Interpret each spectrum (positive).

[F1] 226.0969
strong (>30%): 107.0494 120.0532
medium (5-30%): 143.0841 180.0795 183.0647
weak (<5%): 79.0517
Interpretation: [M+H]+, C13H11N3O, c1(-n2nc3ccccc3n2)cc(C)ccc1O, Drometrizole [level 2]. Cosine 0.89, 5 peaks. Retention time: 27.0 min.
Peaks: 107.0494 = C7H7O+ loss of C6H5N3; 143.0841 = C11H11+ loss of C2HN3O

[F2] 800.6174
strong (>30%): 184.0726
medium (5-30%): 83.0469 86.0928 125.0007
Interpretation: The ion is best explained as C45H87NO8P+. Retention time: 27.6 min.
Peaks: 125.0007 = C2H6O4P+; 184.0726 = C5H15NO4P+

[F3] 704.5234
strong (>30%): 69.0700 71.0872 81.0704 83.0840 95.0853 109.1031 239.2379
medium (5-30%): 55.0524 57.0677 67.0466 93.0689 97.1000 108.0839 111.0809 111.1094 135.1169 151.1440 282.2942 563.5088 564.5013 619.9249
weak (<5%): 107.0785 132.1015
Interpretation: Ion formula C38H75NO8P+; adduct and structure open. Likely class: Glycerophospholipids. Retention time: 28.2 min.
Peaks: 55.0524 = C4H7+; 69.0700 = C5H9+; 71.0872 = C5H11+; 81.0704 = C6H9+; 83.0840 = C6H11+; 93.0689 = C7H9+; 95.0853 = C7H11+; 97.1000 = C7H13+; 111.0809 = C7H11O+; 132.1015 = C6H14NO2+; 135.1169 = C10H15+; 239.2379 = C16H31O+; 563.5088 = C36H67O4+ loss of C2H8NO4P; 564.5013 = C35H66NO4+ loss of C3H9O4P

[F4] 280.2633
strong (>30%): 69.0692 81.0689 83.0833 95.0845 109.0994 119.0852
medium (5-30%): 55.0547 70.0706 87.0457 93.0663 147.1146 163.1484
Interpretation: Ion formula C18H34NO+; adduct and structure open. Retention time: 28.2 min.
Peaks: 55.0547 = C4H7+; 69.0692 = C5H9+; 81.0689 = C6H9+ loss of C12H25NO; 95.0845 = C7H11+ loss of C11H23NO; 109.0994 = C8H13+ loss of C10H21NO; 119.0852 = C9H11+ loss of C9H23NO; 163.1484 = C12H19+ loss of C6H15NO

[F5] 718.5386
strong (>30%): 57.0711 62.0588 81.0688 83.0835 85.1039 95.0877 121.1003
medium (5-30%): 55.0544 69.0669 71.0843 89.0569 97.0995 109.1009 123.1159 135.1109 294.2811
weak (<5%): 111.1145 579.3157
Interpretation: [M+H]+ of PE 34:1, C39H76NO8P. Retention time: 28.5 min.
Peaks: 55.0544 = C4H7+; 57.0711 = C4H9+; 62.0588 = C2H8NO+; 71.0843 = C5H11+; 81.0688 = C6H9+; 83.0835 = C6H11+; 97.0995 = C7H13+; 109.1009 = C8H13+; 121.1003 = C9H13+; 123.1159 = C9H15+; 294.2811 = C19H36NO+

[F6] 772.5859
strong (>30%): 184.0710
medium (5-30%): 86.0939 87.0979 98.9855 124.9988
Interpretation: Ion formula C43H83NO8P+; adduct and structure open. Likely class: Glycerophospholipids. Retention time: 28.5 min.
Peaks: 98.9855 = H4O4P+; 124.9988 = C2H6O4P+; 184.0710 = C5H15NO4P+

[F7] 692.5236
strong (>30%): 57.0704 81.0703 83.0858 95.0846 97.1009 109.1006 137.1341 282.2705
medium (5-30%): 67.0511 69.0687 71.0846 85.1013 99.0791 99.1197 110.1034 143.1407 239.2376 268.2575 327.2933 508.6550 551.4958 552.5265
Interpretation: Ion formula C37H75NO8P+; adduct and structure open. Likely class: Glycerophospholipids. Retention time: 28.8 min.
Peaks: 57.0704 = C4H9+; 69.0687 = C5H9+; 71.0846 = C5H11+; 81.0703 = C6H9+; 83.0858 = C6H11+; 85.1013 = C6H13+; 95.0846 = C7H11+; 97.1009 = C7H13+; 99.0791 = C6H11O+; 109.1006 = C8H13+; 137.1341 = C10H17+; 239.2376 = C16H31O+

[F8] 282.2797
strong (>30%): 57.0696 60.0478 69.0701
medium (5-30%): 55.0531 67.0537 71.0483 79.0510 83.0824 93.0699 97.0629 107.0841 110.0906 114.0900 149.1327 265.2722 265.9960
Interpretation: Ion formula C18H36NO+; adduct and structure open. Retention time: 28.8 min.
Peaks: 55.0531 = C4H7+; 57.0696 = C4H9+; 67.0537 = C5H7+; 69.0701 = C5H9+; 71.0483 = C4H7O+; 93.0699 = C7H9+ loss of C11H27NO; 97.0629 = C6H9O+ loss of C12H27N; 107.0841 = C8H11+ loss of C10H25NO; 114.0900 = C6H12NO+ loss of C12H24; 149.1327 = C11H17+ loss of C7H19NO

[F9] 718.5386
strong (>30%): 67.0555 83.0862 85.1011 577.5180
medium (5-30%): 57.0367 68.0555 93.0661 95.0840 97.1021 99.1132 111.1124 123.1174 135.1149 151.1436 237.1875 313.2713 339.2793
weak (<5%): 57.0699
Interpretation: Fragments are those of a phosphatidylethanolamine. Mass fits PE 34:1, C39H76NO8P, as [M+H]+. Sum composition; the individual chains are not resolved. Retention time: 28.9 min.
Peaks: 57.0699 = C4H9+; 67.0555 = C5H7+; 83.0862 = C6H11+; 85.1011 = C6H13+; 95.0840 = C7H11+; 97.1021 = C7H13+; 123.1174 = C9H15+; 135.1149 = C10H15+; 313.2713 = C19H37O3+; 577.5180 = C37H69O4+ loss of C2H8NO4P

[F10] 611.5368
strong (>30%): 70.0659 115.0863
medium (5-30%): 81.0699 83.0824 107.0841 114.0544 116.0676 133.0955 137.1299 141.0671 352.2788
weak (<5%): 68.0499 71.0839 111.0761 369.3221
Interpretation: Ion C36H71N2O5+, likely [M+H]+ of C36H70N2O5; structure open. Likely class: Carboxylic acids and derivatives. Retention time: 29.3 min.
Ranked candidates for C36H70N2O5 [M+H]+: CCCCCCCCCCCCCCCC(=O)OC(CCCCCCC)CCCCCCC(=O)NC(CCCN)C(=O)O (9%); CCCCCCCCCCCCCCCC(=O)OC(CCCCCCCCCCCC)CC(=O)NC(CCCN)C(=O)O (in silico) (6%); not listed (85%)
Peaks: 68.0499 = C4H6N+; 70.0659 = C4H8N+; 71.0839 = C5H11+; 81.0699 = C6H9+; 107.0841 = C8H11+; 114.0544 = C5H8NO2+; 115.0863 = C5H11N2O+; 133.0955 = C5H13N2O2+; 141.0671 = C6H9N2O2+

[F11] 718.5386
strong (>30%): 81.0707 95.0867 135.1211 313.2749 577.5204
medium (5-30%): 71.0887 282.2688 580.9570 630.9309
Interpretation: Fragments are those of a phosphatidylethanolamine. Mass fits PE 34:1, C39H76NO8P, as [M+H]+. Retention time: 29.6 min.
Peaks: 81.0707 = C6H9+; 95.0867 = C7H11+; 313.2749 = C19H37O3+; 577.5204 = C37H69O4+ loss of C2H8NO4P

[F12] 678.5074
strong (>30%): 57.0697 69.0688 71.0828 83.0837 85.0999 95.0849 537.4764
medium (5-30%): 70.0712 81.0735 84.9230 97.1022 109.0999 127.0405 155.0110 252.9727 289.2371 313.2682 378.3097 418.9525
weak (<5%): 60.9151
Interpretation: Ion C36H73NO8P+, likely [M+H]+ of C36H72NO8P; structure open. Likely class: Glycerophospholipids. Retention time: 33.7 min.
Peaks: 57.0697 = C4H9+; 69.0688 = C5H9+; 83.0837 = C6H11+; 85.0999 = C6H13+; 95.0849 = C7H11+; 97.1022 = C7H13+; 109.0999 = C8H13+; 127.0405 = C6H7O3+; 289.2371 = C16H33O4+; 378.3097 = C20H45NO3P+

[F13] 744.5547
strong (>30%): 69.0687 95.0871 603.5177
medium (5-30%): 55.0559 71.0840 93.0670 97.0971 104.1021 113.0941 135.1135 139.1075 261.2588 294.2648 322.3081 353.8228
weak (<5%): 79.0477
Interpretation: Ion formula C41H79NO8P+; adduct and structure open. Likely class: Glycerophospholipids. Retention time: 33.7 min.
Peaks: 55.0559 = C4H7+; 69.0687 = C5H9+; 71.0840 = C5H11+; 95.0871 = C7H11+; 113.0941 = C7H13O+; 261.2588 = C19H33+; 322.3081 = C21H40NO+

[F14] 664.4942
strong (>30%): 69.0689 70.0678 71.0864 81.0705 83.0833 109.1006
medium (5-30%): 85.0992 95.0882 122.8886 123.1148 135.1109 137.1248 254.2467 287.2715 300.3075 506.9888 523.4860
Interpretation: Ion C35H71NO8P+, likely [M+H]+ of C35H70NO8P; structure open. Likely class: Glycerophospholipids. Retention time: 33.8 min.
Peaks: 69.0689 = C5H9+; 71.0864 = C5H11+; 81.0705 = C6H9+; 85.0992 = C6H13+; 109.1006 = C8H13+; 123.1148 = C9H15+; 254.2467 = C16H32NO+; 287.2715 = C21H35+

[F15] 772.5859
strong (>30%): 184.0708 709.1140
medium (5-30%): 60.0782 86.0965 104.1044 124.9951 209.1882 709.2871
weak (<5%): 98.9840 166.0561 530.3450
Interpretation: Ion formula C43H83NO8P+; adduct and structure open. Likely class: Glycerophospholipids. Retention time: 33.9 min.
Peaks: 86.0965 = C5H12N+; 98.9840 = H4O4P+; 184.0708 = C5H15NO4P+; 209.1882 = C14H25O+

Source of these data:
Organism: Streptomyces sp.
Instrument: 6530A Q-TOF LC/MS
Study design: Extracts of environmental Streptomyces and Nocardia actinobacterial isolates from Mexico were profiled by LC-MS/MS for natural products discovery. The design is a survey of isolates without treatment groups.
Latitude and longitude as deposited: 18.06 N, 89.48 W
Strain: KL109B
Project: Mexican Actinobacterial Isolates
Keywords: Streptomyces, Nocardia, Natural products
